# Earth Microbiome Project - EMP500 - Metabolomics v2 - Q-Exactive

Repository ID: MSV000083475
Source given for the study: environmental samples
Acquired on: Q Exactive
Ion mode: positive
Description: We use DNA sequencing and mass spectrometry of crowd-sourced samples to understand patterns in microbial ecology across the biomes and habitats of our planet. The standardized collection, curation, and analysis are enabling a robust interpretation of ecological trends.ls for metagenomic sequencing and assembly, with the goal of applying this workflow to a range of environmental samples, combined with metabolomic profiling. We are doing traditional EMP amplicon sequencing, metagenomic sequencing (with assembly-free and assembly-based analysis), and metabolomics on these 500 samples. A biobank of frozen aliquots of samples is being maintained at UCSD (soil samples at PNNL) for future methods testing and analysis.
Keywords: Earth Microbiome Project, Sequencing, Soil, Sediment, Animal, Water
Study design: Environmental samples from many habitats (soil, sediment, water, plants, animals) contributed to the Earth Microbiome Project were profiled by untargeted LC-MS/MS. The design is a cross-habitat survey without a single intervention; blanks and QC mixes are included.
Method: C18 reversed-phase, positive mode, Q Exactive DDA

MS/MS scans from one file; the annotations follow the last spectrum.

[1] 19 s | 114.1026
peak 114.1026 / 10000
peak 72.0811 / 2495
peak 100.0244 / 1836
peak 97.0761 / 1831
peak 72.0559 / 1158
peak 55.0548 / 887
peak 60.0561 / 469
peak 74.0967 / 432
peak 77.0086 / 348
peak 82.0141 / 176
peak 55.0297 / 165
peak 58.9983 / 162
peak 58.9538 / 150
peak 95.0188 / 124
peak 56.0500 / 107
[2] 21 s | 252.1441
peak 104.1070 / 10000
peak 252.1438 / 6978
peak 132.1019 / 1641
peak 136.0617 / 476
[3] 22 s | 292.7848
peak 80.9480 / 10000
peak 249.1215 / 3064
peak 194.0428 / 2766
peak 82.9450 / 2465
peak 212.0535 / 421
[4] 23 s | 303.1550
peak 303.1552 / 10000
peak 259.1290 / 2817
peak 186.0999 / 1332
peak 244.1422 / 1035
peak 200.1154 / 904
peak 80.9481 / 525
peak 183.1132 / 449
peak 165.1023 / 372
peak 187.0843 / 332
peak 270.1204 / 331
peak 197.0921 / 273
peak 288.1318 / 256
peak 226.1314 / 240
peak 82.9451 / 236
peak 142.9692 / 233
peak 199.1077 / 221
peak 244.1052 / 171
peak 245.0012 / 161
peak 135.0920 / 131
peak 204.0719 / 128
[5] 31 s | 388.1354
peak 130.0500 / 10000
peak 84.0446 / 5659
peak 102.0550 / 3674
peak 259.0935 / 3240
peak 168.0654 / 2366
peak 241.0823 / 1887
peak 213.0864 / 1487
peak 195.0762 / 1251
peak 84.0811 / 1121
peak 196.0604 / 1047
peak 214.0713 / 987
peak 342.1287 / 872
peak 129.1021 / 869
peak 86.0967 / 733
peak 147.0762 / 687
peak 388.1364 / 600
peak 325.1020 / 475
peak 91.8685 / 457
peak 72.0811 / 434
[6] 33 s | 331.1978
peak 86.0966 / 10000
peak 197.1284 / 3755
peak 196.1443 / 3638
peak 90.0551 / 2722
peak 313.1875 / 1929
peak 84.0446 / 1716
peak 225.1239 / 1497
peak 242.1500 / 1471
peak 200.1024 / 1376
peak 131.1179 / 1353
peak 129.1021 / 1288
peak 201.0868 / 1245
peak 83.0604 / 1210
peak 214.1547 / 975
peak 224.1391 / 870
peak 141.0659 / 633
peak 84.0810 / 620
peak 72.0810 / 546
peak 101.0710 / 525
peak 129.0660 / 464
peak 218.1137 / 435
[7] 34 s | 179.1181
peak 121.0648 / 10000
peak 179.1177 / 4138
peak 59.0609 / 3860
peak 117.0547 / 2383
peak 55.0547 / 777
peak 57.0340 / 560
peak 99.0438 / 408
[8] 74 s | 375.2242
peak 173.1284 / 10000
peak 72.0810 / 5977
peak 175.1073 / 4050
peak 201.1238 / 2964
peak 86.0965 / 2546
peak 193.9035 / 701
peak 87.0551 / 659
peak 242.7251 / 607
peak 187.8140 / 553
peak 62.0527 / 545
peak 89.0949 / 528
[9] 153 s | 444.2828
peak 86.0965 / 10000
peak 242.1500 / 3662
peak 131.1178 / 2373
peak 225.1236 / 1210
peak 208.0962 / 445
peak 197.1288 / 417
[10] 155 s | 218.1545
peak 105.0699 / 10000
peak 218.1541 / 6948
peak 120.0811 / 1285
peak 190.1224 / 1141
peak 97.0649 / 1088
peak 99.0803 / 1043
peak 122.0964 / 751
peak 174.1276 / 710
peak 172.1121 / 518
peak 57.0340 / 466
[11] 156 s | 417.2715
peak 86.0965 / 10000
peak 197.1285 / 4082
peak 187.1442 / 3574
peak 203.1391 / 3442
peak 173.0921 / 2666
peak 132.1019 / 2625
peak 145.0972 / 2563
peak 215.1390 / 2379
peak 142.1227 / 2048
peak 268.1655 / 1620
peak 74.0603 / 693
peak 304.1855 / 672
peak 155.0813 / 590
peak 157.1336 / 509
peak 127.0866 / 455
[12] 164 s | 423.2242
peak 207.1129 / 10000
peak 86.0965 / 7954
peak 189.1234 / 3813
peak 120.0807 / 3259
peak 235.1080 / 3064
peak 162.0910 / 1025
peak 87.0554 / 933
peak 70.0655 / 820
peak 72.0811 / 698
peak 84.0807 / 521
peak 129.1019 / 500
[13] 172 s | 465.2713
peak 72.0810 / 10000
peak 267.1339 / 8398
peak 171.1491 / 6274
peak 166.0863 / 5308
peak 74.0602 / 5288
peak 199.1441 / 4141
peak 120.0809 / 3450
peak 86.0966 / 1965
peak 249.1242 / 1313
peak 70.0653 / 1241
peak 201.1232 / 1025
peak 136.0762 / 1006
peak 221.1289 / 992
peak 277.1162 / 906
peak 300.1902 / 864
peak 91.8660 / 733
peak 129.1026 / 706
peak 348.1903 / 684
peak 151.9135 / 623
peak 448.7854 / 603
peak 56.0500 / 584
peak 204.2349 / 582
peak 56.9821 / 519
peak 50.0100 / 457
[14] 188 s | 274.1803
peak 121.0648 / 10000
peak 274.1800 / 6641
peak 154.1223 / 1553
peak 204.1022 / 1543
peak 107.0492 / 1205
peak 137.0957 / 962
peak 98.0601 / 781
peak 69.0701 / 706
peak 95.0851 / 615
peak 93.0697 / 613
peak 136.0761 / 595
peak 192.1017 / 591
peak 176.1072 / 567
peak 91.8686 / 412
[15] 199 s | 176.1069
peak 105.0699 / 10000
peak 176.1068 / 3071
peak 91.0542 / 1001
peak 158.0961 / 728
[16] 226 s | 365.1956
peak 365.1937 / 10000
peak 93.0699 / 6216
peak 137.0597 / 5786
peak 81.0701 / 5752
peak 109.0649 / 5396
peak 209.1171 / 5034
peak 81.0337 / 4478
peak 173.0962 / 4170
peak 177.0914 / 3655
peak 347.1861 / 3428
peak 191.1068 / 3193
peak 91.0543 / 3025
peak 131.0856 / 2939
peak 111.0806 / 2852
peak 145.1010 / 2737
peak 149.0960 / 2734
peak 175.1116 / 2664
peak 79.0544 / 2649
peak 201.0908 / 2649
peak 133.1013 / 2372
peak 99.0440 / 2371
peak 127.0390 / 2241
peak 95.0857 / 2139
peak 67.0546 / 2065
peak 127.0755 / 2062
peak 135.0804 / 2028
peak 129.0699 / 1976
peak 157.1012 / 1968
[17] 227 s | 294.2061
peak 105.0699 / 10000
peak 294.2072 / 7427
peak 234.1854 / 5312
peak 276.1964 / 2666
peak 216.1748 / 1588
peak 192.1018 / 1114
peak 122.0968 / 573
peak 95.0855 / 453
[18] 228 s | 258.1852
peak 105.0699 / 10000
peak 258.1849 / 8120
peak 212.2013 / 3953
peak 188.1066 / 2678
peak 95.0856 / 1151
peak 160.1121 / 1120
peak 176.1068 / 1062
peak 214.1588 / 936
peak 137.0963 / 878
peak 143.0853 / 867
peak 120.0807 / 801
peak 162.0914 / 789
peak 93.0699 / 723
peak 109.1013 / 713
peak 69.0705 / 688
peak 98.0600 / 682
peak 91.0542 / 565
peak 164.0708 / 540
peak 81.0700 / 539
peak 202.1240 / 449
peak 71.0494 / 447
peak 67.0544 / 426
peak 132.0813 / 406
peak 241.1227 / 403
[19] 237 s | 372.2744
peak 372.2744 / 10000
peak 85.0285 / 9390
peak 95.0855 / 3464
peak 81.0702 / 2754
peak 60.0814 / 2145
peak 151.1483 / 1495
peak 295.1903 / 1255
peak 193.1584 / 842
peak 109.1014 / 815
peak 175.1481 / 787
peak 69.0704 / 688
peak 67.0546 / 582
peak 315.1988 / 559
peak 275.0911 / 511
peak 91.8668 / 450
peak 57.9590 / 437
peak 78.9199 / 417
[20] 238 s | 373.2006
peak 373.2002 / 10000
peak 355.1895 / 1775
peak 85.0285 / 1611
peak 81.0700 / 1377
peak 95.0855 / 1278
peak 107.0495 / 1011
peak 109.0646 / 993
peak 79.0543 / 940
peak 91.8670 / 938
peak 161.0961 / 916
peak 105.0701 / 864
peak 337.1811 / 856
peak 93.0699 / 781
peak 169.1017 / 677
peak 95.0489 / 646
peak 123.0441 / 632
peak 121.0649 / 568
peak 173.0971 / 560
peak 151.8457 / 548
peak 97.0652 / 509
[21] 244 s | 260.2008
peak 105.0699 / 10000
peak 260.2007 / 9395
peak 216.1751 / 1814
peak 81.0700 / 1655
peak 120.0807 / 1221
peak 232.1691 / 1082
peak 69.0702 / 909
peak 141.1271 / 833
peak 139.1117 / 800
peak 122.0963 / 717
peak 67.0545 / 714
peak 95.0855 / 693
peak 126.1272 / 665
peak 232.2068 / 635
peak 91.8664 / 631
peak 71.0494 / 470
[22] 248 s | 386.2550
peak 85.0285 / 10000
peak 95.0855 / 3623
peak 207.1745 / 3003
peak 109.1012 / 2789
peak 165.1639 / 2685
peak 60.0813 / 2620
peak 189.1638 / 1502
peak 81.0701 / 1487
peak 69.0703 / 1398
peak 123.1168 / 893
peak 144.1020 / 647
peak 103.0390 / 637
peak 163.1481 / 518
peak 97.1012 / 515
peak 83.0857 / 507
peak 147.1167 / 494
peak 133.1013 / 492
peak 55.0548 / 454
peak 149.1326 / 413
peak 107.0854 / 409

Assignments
1 (114.1026): Ion C5H12N3+, likely [M+H]+ of C5H11N3; structure open.
Ranked candidates for C5H11N3 [M+H]+: 2-but-3-enylguanidine, C=CCCN=C(N)N, p=5%; pyrrolidine-1-carboximidamide, N=C(N)N1CCCC1, p=5%; 4,5,6,7-tetrahydro-1H-1,3-diazepin-2-amine, NC1=NCCCCN1, p=3%; none of these, p=87%
Peaks: 55.0297 C2H3N2+; 55.0548 C4H7+; 56.0500 C3H6N+; 72.0811 C4H10N+; 74.0967 C4H12N+; 97.0761 C5H9N2+; 114.1026 precursor
2 (252.1441): Tentative composition C10H22NO6+.
Peaks: 104.1070 C5H14NO+; 132.1019 C6H14NO2+; 252.1438 precursor
3 (292.7848): Unknown.
4 (303.1550): Ion C13H23N2O6+, likely [M+H]+ of C13H22N2O6; structure open.
Ranked candidates for C13H22N2O6 [M+H]+: CN=C1CC(O)(CO)CC(NC(C(=O)O)C(C)O)=C1OC, p=39%; COC1=C(NCC(C)O)CC(O)(CO)CC1=NCC(=O)O, p=14%; Palythinol, COC1=C(NC(C)CO)CC(O)(CO)CC1=NCC(=O)O, p=10%; none of these, p=37%
Peaks: 135.0920 C8H11N2+; 165.1023 C9H13N2O+; 183.1132 C9H15N2O2+; 197.0921 C9H13N2O3+; 199.1077 C9H15N2O3+; 259.1290 C11H19N2O5+; 270.1204 C12H18N2O5+•; 303.1552 precursor
5 (388.1354): Composition C15H22N3O9+; not identified further.
Peaks: 72.0811 C4H10N+; 84.0446 C4H6NO+; 84.0811 C5H10N+; 86.0967 C5H12N+; 102.0550 C4H8NO2+; 129.1021 C6H13N2O+; 130.0500 C5H8NO3+; 147.0762 C5H11N2O3+; 168.0654 C8H10NO3+; 195.0762 C9H11N2O3+; 196.0604 C9H10NO4+; 213.0864 C9H13N2O4+; 214.0713 C9H12NO5+; 241.0823 C10H13N2O5+; 342.1287 C14H20N3O7+; 388.1364 precursor
6 (331.1978): Ion C14H27N4O5+, likely [M+H]+ of C14H26N4O5; structure open.
Peaks: 72.0810 C4H10N+; 83.0604 C4H7N2+; 84.0446 C4H6NO+; 84.0810 C5H10N+; 86.0966 C5H12N+; 90.0551 C3H8NO2+; 101.0710 C4H9N2O+; 129.0660 C5H9N2O2+; 129.1021 C6H13N2O+; 131.1179 C6H15N2O+; 141.0659 C6H9N2O2+; 196.1443 C10H18N3O+; 197.1284 C10H17N2O2+; 200.1024 C8H14N3O3+; 201.0868 C8H13N2O4+; 214.1547 C10H20N3O2+; 218.1137 C8H16N3O4+; 224.1391 C11H18N3O2+; 225.1239 C11H17N2O3+; 242.1500 C11H20N3O3+; 313.1875 C14H25N4O4+
7 (179.1181): Composition C10H15N2O+; not identified further.
Peaks: 55.0547 C4H7+; 57.0340 C3H5O+; 59.0609 C2H7N2+; 121.0648 C8H9O+; 179.1177 precursor
8 (375.2242): Ion C16H31N4O6+, likely [M+H]+ of C16H30N4O6; structure open.
Ranked candidates for C16H30N4O6 [M+H]+: CCC(C)C(NC(=O)C(N)CO)C(=O)NC(C(=O)NCC(=O)O)C(C)C (in silico), p=7%; CC(C)CC(NC(=O)C(N)CO)C(=O)NC(C(=O)NCC(=O)O)C(C)C (in silico), p=5%; none of these, p=88%
Peaks: 72.0810 C4H10N+; 86.0965 C5H12N+; 87.0551 C3H7N2O+; 173.1284 C8H17N2O2+; 175.1073 C7H15N2O3+; 201.1238 C9H17N2O3+
9 (444.2828): Ion C20H38N5O6+, likely [M+H]+ of C20H37N5O6; structure open.
Peaks: 86.0965 C5H12N+; 131.1178 C6H15N2O+; 197.1288 C10H17N2O2+; 208.0962 C11H14NO3+; 225.1236 C11H17N2O3+; 242.1500 C11H20N3O3+
10 (218.1545): Precursor ion composition C14H20NO+; no structure assigned.
Peaks: 57.0340 C3H5O+; 97.0649 C6H9O+; 99.0803 C6H11O+; 105.0699 C8H9+; 120.0811 C8H10N+; 122.0964 C8H12N+; 172.1121 C12H14N+; 174.1276 C12H16N+; 190.1224 C12H16NO+; 218.1541 precursor
11 (417.2715): Ion C19H37N4O6+, likely [M+H]+ of C19H36N4O6; structure open. Likely class: Polypeptides.
Peaks: 74.0603 C3H8NO+; 86.0965 C5H12N+; 127.0866 C6H11N2O+; 132.1019 C6H14NO2+; 142.1227 C8H16NO+; 145.0972 C6H13N2O2+; 155.0813 C7H11N2O2+; 157.1336 C8H17N2O+; 173.0921 C7H13N2O3+; 187.1442 C9H19N2O2+; 197.1285 C10H17N2O2+; 203.1391 C9H19N2O3+; 215.1390 C10H19N2O3+; 268.1655 C13H22N3O3+
12 (423.2242): Ion C20H31N4O6+, likely [M+H]+ of C20H30N4O6; structure open.
Peaks: 70.0655 C4H8N+; 72.0811 C4H10N+; 84.0807 C5H10N+; 86.0965 C5H12N+; 87.0554 C3H7N2O+; 120.0807 C8H10N+; 129.1019 C6H13N2O+; 162.0910 C10H12NO+; 189.1234 C8H17N2O3+; 207.1129 C11H15N2O2+; 235.1080 C12H15N2O3+
13 (465.2713): Ion C23H37N4O6+, likely [M+H]+ of C23H36N4O6; structure open.
Ranked candidates for C23H36N4O6 [M+H]+: CC(C)C(N)C(=O)NC(C(=O)NC(C(=O)NC(Cc1ccccc1)C(=O)O)C(C)O)C(C)C (in silico), p=12%; none of these, p=88%
Peaks: 56.0500 C3H6N+; 70.0653 C4H8N+; 72.0810 C4H10N+; 74.0602 C3H8NO+; 86.0966 C5H12N+; 120.0809 C8H10N+; 129.1026 C6H13N2O+; 136.0762 C8H10NO+; 166.0863 C9H12NO2+; 171.1491 C9H19N2O+; 199.1441 C10H19N2O2+; 201.1232 C9H17N2O3+; 221.1289 C12H17N2O2+; 249.1242 C13H17N2O3+; 267.1339 C13H19N2O4+
14 (274.1803): Composition C17H24NO2+; not identified further.
Peaks: 69.0701 C5H9+; 93.0697 C7H9+; 95.0851 C7H11+; 98.0601 C5H8NO+; 107.0492 C7H7O+; 121.0648 C8H9O+; 136.0761 C8H10NO+; 137.0957 C9H13O+; 154.1223 C9H16NO+; 176.1072 C11H14NO+; 192.1017 C11H14NO2+; 204.1022 C12H14NO2+; 274.1800 precursor
15 (176.1069): Composition C11H14NO+; not identified further.
Peaks: 91.0542 C7H7+; 105.0699 C8H9+; 158.0961 C11H12N+; 176.1068 precursor
16 (365.1956): No confident match or formula.
17 (294.2061): Ion C17H28NO3+, likely [M+H]+ of C17H27NO3; structure open.
Peaks: 95.0855 C7H11+; 105.0699 C8H9+; 122.0968 C8H12N+; 192.1018 C11H14NO2+; 216.1748 C15H22N+; 234.1854 C15H24NO+; 276.1964 C17H26NO2+; 294.2072 precursor
18 (258.1852): Composition C17H24NO+; not identified further.
Peaks: 67.0544 C5H7+; 69.0705 C5H9+; 71.0494 C4H7O+; 81.0700 C6H9+; 91.0542 C7H7+; 93.0699 C7H9+; 95.0856 C7H11+; 98.0600 C5H8NO+; 105.0699 C8H9+; 109.1013 C8H13+; 120.0807 C8H10N+; 132.0813 C9H10N+; 137.0963 C9H13O+; 143.0853 C11H11+; 160.1121 C11H14N+; 162.0914 C10H12NO+; 176.1068 C11H14NO+; 188.1066 C12H14NO+; 214.1588 C15H20N+; 258.1849 precursor
19 (372.2744): CAR 13:1;O, C20H37NO5, [M+H]+; acylcarnitine by its class-specific fragments.
Peaks: 60.0814 C3H10N+; 67.0546 C5H7+; 69.0704 C5H9+; 81.0702 C6H9+; 85.0285 C4H5O2+; 95.0855 C7H11+; 109.1014 C8H13+; 151.1483 C11H19+; 175.1481 C13H19+; 193.1584 C13H21O+; 295.1903 C17H27O4+; 372.2744 precursor
20 (373.2006): Composition C22H29O5+; not identified further.
Peaks: 79.0543 C6H7+; 81.0700 C6H9+; 85.0285 C4H5O2+; 93.0699 C7H9+; 95.0489 C6H7O+; 95.0855 C7H11+; 97.0652 C6H9O+; 105.0701 C8H9+; 107.0495 C7H7O+; 109.0646 C7H9O+; 121.0649 C8H9O+; 123.0441 C7H7O2+; 161.0961 C11H13O+; 169.1017 C13H13+; 355.1895 C22H27O4+; 373.2002 precursor
21 (260.2008): Composition C17H26NO+; not identified further.
Peaks: 67.0545 C5H7+; 69.0702 C5H9+; 71.0494 C4H7O+; 81.0700 C6H9+; 95.0855 C7H11+; 105.0699 C8H9+; 120.0807 C8H10N+; 122.0963 C8H12N+; 126.1272 C8H16N+; 139.1117 C9H15O+; 141.1271 C9H17O+; 216.1751 C15H22N+; 232.1691 C15H22NO+; 232.2068 C16H26N+; 260.2007 precursor
22 (386.2550): [M+H]+ of CAR 13:2;O2, C20H35NO6 (rule-based lipid annotation).
Peaks: 55.0548 C4H7+; 60.0813 C3H10N+; 69.0703 C5H9+; 81.0701 C6H9+; 83.0857 C6H11+; 85.0285 C4H5O2+; 95.0855 C7H11+; 97.1012 C7H13+; 103.0390 C4H7O3+; 107.0854 C8H11+; 109.1012 C8H13+; 123.1168 C9H15+; 133.1013 C10H13+; 144.1020 C7H14NO2+; 147.1167 C11H15+; 149.1326 C11H17+; 163.1481 C12H19+; 165.1639 C12H21+; 189.1638 C14H21+; 207.1745 C14H23O+
